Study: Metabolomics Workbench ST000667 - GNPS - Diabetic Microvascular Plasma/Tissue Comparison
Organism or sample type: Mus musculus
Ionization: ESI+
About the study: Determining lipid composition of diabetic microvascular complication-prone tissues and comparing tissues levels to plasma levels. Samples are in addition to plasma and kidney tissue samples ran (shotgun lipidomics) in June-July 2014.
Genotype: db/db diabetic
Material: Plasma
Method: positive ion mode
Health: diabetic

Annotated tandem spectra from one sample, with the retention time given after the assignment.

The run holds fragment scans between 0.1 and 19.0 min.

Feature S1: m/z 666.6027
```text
[59.0632,4]
[161.0958,11] C11H13O+
[203.1051,12]
[217.1606,5]
[219.1010,5] C13H15O3+
[293.1709,6]
[337.2742,23] C21H37O3+
[339.2888,25] C21H39O3+
[341.3087,10]
[365.2999,10]
[367.3207,15] C23H43O3+
[369.3375,33] C23H45O3+
[473.3923,17]
[527.4562,5]
[529.4603,48]
[545.4548,77]
[546.4589,10]
[631.5626,98] C41H75O4+ loss of H2O + NH3
[649.5629,7]
[649.6005,7]
[649.6744,10]
[666.6061,100] C41H80NO5+ precursor
```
diacylglycerol; DG 38:2; C41H76O5; [M+NH4]+. Retention time: 8.6 min.

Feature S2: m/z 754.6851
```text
[81.0707,1]
[211.2057,2] C14H27O+
[453.3955,3] C28H53O4+
[467.4110,6] C29H55O4+
[481.4255,41] C30H57O4+
[495.4401,28] C31H59O4+
[509.4559,30] C32H61O4+
[512.3708,2]
[523.4734,13] C33H63O4+
[523.4946,1]
[537.4855,20] C34H65O4+
[551.5034,8] C35H67O4+
[565.5079,6]
[565.5347,2]
[579.5379,4] C37H71O4+ loss of C9H21NO2
[694.6469,1]
[754.6893,100] C46H92NO6+ precursor
```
Tentative composition C46H92NO6+. Retention time: 10.0 min.

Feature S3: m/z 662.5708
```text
[59.0621,3]
[95.0801,2]
[139.1090,3]
[149.1300,3]
[195.1733,3]
[271.2399,16]
[289.2508,6]
[337.2737,16] C21H37O3+
[339.2863,54]
[341.6542,2]
[345.2833,4]
[363.2903,46] C23H39O3+
[363.3181,5]
[365.3045,19] C23H41O3+
[367.3238,4]
[533.4539,8] C34H61O4+ loss of C7H15NO
[575.4566,3]
[599.6136,3]
[627.5323,75] C41H71O4+ loss of H2O + NH3
[645.5472,73] C41H73O5+ loss of NH3
[660.4373,4]
[662.5743,100] C41H76NO5+ precursor
```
diacylglycerol; DG 38:4; C41H72O5; [M+NH4]+. Only the total of carbons and double bonds is known. Retention time: 7.9 min.

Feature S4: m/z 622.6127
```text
[250.2533,3]
[252.2700,6] C17H34N+
[264.2679,44] C18H34N+
[282.2765,6]
[337.2729,3]
[340.3543,2]
[574.5832,3]
[586.5937,11] C40H76NO+ loss of 2 H2O
[604.5996,100] C40H78NO2+ loss of H2O
[605.6147,7]
[622.6135,22] C40H80NO3+ precursor
```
Ion C40H80NO3+, likely [M+H]+ of C40H79NO3; structure open. Class: Sphingolipids. Retention time: 8.6 min.

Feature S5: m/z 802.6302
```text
[184.0734,15] C5H15NO4P+
[185.0767,1]
[186.0775,1]
[639.5623,1]
[661.5517,3] C38H78O6P+ loss of C7H11NO2
[679.5656,1]
[759.5261,5]
[800.0777,1]
[802.6288,100] C45H89NO8P+ precursor
```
Level 3: PC 37:1 | C45H88NO8P | [M+H]+. Retention time: 7.6 min.

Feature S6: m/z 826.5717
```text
[164.0065,1]
[184.0721,22] C9H12O4+•
[185.0778,2]
[186.0799,2]
[264.2666,2] C16H35NNa+
[487.2155,2]
[628.5969,5]
[646.5984,2]
[646.6245,5] C44H81NNa+ loss of C3HO7P
[685.5471,6]
[766.5474,1] C45H78NNaO5P+ loss of C2H4O2
[767.5382,1]
[767.5651,1]
[783.5302,20] C45H77NaO7P+ loss of C2H5N
[808.6625,16]
[814.6752,2]
[823.9820,2]
[826.5698,100] C47H82NNaO7P+ precursor
```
The ion is C47H82NNaO7P+. Class: Glycerophospholipids. This ion alone may not settle the call. Retention time: 7.8 min.

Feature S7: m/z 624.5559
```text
[123.1196,4]
[137.1322,2]
[213.1629,2]
[217.0263,3]
[263.2383,7] C18H31O+
[325.2759,11] C23H35N+•
[327.2891,42] C20H39O3+
[337.2724,39] C21H37O3+
[339.2889,11] C21H39O3+
[372.0651,2]
[589.5164,100] C38H69O4+ loss of H2O + NH3
[607.5117,3]
[607.5346,7]
[607.5961,4]
[607.6306,11]
[624.5542,56] C38H74NO5+ precursor
```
Fragments are those of a diacylglycerol. Mass fits DG 17:0_18:2, C38H70O5, as [M+NH4]+. Chain lengths come from the fragments; sn-positions and double-bond positions are open. Retention time: 7.9 min.

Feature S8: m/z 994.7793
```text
[293.2256,1]
[311.2380,1] C22H31O+
[313.2517,1]
[337.2739,1] C21H37O3+
[647.5001,12] C43H67O4+
[649.5168,31] C43H69O4+
[651.5325,1]
[673.5177,1]
[675.5327,1]
[697.5162,8] C47H69O4+
[973.7192,1]
[977.7549,8] C65H101O6+ loss of NH3
[991.5841,1]
[994.7808,100] C65H104NO6+ precursor
```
triacylglycerol; TG 62:13; C65H100O6; [M+NH4]+. Retention time: 10.0 min.

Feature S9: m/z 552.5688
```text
[71.0874,6]
[85.1023,5]
[167.1434,5] C11H19O+
[185.1534,5] C11H21O2+
[199.1707,6]
[213.1848,5] C13H25O2+
[227.2015,7] C14H27O2+
[241.2182,7]
[255.2316,7] C16H31O2+
[269.2477,9] C17H33O2+
[283.2634,7] C18H35O2+
[297.2788,8] C19H37O2+
[311.2935,7] C20H39O2+
[325.3108,7] C21H41O2+
[339.3254,5] C22H43O2+
[353.3402,5] C23H45O2+ loss of C13H29N
[367.3551,6] C24H47O2+ loss of C12H27N
[381.3729,5] C25H49O2+ loss of C11H25N
[517.5328,15] C36H69O+ loss of H2O + NH3
[534.5283,5]
[535.5444,100] C36H71O2+ loss of NH3
[552.5706,100] C36H74NO2+ precursor
```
Tentative composition C36H74NO2+. Retention time: 8.4 min.

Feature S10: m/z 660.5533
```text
[67.0539,5] C5H7+
[100.1134,5]
[161.1084,4]
[173.1296,6]
[177.1583,4]
[195.0363,5]
[271.2449,7]
[287.2342,9]
[313.2620,9]
[337.2718,63] C21H37O3+
[339.2924,41] C24H37N+•
[361.2765,28] C26H35N+•
[361.3110,3]
[363.2902,31] C23H39O3+
[379.2993,15]
[387.2872,3]
[460.2674,7]
[602.4711,6]
[625.4902,6]
[625.5186,55] C41H69O4+ loss of H2O + NH3
[643.4178,6]
[643.5282,100] C41H71O5+ loss of NH3
```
The ion is C41H74NO5+. Class: Glycerolipids. Retention time: 7.6 min.

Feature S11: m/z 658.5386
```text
[201.1633,5] C15H21+
[265.2481,2]
[267.2110,8] C20H27+
[285.2190,11]
[337.2745,11] C21H37O3+
[339.2882,100] C21H39O3+
[359.2586,15] C23H35O3+
[623.5004,14] C41H67O4+ loss of H2O + NH3
[641.5115,31] C41H69O5+ loss of NH3
[658.5360,90] C41H72NO5+ precursor
```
Tentative composition C41H72NO5+. Retention time: 7.4 min.

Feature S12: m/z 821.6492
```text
[195.0325,1]
[638.5832,11]
[680.5630,1]
[761.4470,1]
[762.5746,16] C43H82NNaO6P+ loss of C3H9N
[819.0113,1]
[821.6470,100] C46H91N2NaO6P+ precursor
```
Ion C46H91N2NaO6P+, likely [M+Na]+ of C46H91N2O6P; structure open. Class: Sphingolipids. Retention time: 7.5 min.

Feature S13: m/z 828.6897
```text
[184.0723,9] C9H12O4+•
[195.0365,1]
[264.2685,5] C18H34N+
[618.6091,3]
[630.6161,14] C42H80NO2+ loss of C6H14O7
[632.6296,2]
[648.6262,18] C42H82NO3+ loss of C6H12O6
[666.6376,2] C42H84NO4+ loss of C6H10O5
[810.6799,43] C48H92NO8+ loss of H2O
[828.6813,100]
```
Formula C48H93NO9 ([M+H]+), rings plus double bonds: 3. No structure assigned. Retention time: 8.3 min.

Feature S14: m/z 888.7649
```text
[571.4705,5] C37H63O4+
[573.4871,7] C37H65O4+
[575.5035,18] C37H67O4+
[577.5190,5] C37H69O4+
[589.4836,3]
[591.4954,6] C37H67O5+
[597.4827,12]
[601.5183,5] C39H69O4+
[615.4990,5] C39H67O5+
[835.7171,4] C55H95O5+ loss of 2 H2O + NH3
[853.7275,100] C55H97O6+ loss of H2O + NH3
[871.7357,5] C55H99O7+ loss of NH3
[888.7603,69] C55H102NO7+ precursor
```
Ion C55H102NO7+, likely [M+NH4]+ of C55H98O7; structure open. Class: Glycerolipids. Retention time: 9.2 min.

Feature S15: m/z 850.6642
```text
[184.0746,7] C12H10NO+
[529.4841,3]
[547.4630,2]
[551.5107,1]
[565.3577,1]
[577.5267,5]
[656.5188,4]
[791.6055,2]
[791.6472,1]
[792.6243,3] C47H87NO6P+ loss of C3H6O
[815.6592,5]
[850.6606,100] C50H93NO7P+ precursor
```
[M+H]+ of PC O-42:5, C50H92NO7P (rule-based lipid annotation). Retention time: 8.0 min.

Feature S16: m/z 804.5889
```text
[322.3398,1]
[335.3318,1] C23H43O+
[385.2721,30]
[420.3195,17]
[476.3502,1]
[508.2811,2] C27H43NO6P+
[641.5764,1]
[642.6166,1]
[663.5681,10]
[761.5394,3]
[786.5820,2] C47H81NO6P+ loss of H2O
[802.0457,1]
[804.5862,100] C47H83NO7P+ precursor
```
The ion is C47H83NO7P+. Class: Glycerophospholipids. Retention time: 7.8 min.

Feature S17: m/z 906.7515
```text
[285.2238,1]
[293.2247,1]
[311.2359,1] C22H31O+
[337.2748,2] C21H37O3+
[561.4858,20] C36H65O4+
[573.4860,3] C37H65O4+
[585.4858,1] C38H65O4+
[587.5006,10] C38H67O4+
[599.4991,1]
[601.5154,4] C39H69O4+
[607.4707,2] C40H63O4+
[609.4813,7]
[621.4845,4] C41H65O4+
[623.4965,1]
[633.4868,1] C42H65O4+
[635.5028,2] C42H67O4+
[647.5009,4] C43H67O4+
[649.5129,1]
[824.6821,3]
[889.7213,8]
[899.7035,1]
[906.7493,100] C58H100NO6+ precursor
```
Lipid: TG 55:8 (C58H96O6, [M+NH4]+). Retention time: 10.0 min.

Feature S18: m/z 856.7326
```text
[261.2197,1] C18H29O+
[263.2365,1]
[337.2729,3] C21H37O3+
[557.4579,2] C36H61O4+
[559.4698,21] C36H63O4+
[561.4846,12] C36H65O4+
[563.5021,1]
[571.4696,2] C37H63O4+
[573.4824,2]
[575.4999,3] C37H67O4+
[583.4736,3] C38H63O4+
[585.4802,3]
[587.5005,1] C38H67O4+
[589.5133,1]
[597.4822,9]
[599.4998,20] C39H67O4+
[601.5192,1] C39H69O4+
[617.5127,1] C39H69O5+
[821.6848,1]
[839.7043,11]
[853.9769,1]
[856.7344,100] C54H98NO6+ precursor
```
The ion is C54H98NO6+. Class: Glycerolipids. Retention time: 10.0 min.

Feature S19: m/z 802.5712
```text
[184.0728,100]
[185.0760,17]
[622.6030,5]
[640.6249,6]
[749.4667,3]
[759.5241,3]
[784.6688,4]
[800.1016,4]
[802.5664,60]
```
The ion is C45H82NNaO7P+. Class: Glycerophospholipids. This ion alone may not settle the call. Retention time: 7.9 min.

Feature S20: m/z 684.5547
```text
[293.2240,4]
[311.2363,9] C22H31O+
[339.2880,100] C21H39O3+
[385.2725,16] C25H37O3+
[649.5126,8]
[667.5236,18]
[684.5532,85] C43H74NO5+ precursor
```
Ion C43H74NO5+, likely [M+NH4]+ of C43H70O5; structure open. Class: Glycerolipids. Retention time: 7.6 min.

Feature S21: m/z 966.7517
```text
[131.0859,1]
[201.1644,3] C15H21+
[267.2115,2] C20H27+
[285.2210,2] C20H29O+
[293.2253,2]
[311.2370,3] C22H31O+
[337.2745,11] C21H37O3+
[385.2738,2] C25H37O3+
[619.4711,1]
[621.4865,49] C41H65O4+
[623.4999,2]
[645.4835,3]
[647.5021,49] C43H67O4+
[649.5188,1]
[669.4874,13] C45H65O4+
[931.7164,1]
[949.7264,16] C63H97O6+ loss of NH3
[963.6284,2]
[966.7499,100] C63H100NO6+ precursor
```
Level 3: TG 60:13 | C63H96O6 | [M+NH4]+. Retention time: 9.7 min.

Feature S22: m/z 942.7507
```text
[201.1640,1] C15H21+
[267.2099,1] C20H27+
[285.2212,1] C20H29O+
[293.2265,1]
[311.2383,1] C22H31O+
[313.2737,4] C19H37O3+
[385.2725,1]
[597.4850,22] C39H65O4+
[599.5021,1]
[621.4849,1]
[623.5010,23] C41H67O4+
[669.4839,7] C45H65O4+
[907.7147,1]
[925.7224,6] C61H97O6+ loss of NH3
[939.7167,1]
[942.7504,100] C61H100NO6+ precursor
```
Lipid: TG 58:11 (C61H96O6, [M+NH4]+). Retention time: 9.9 min.

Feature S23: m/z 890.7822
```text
[261.2223,3]
[573.4870,16] C37H65O4+
[575.5011,19] C37H67O4+
[577.5167,16] C37H69O4+
[591.4929,4]
[599.5029,23]
[601.5173,8] C39H69O4+
[603.5278,2]
[617.5061,2]
[837.7319,5] C55H97O5+ loss of 2 H2O + NH3
[855.7417,100] C55H99O6+ loss of H2O + NH3
[873.7499,5] C55H101O7+ loss of NH3
[890.7790,55] C55H104NO7+ precursor
```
Ion C55H104NO7+, likely [M+NH4]+ of C55H100O7; structure open. Class: Glycerolipids. Retention time: 9.3 min.
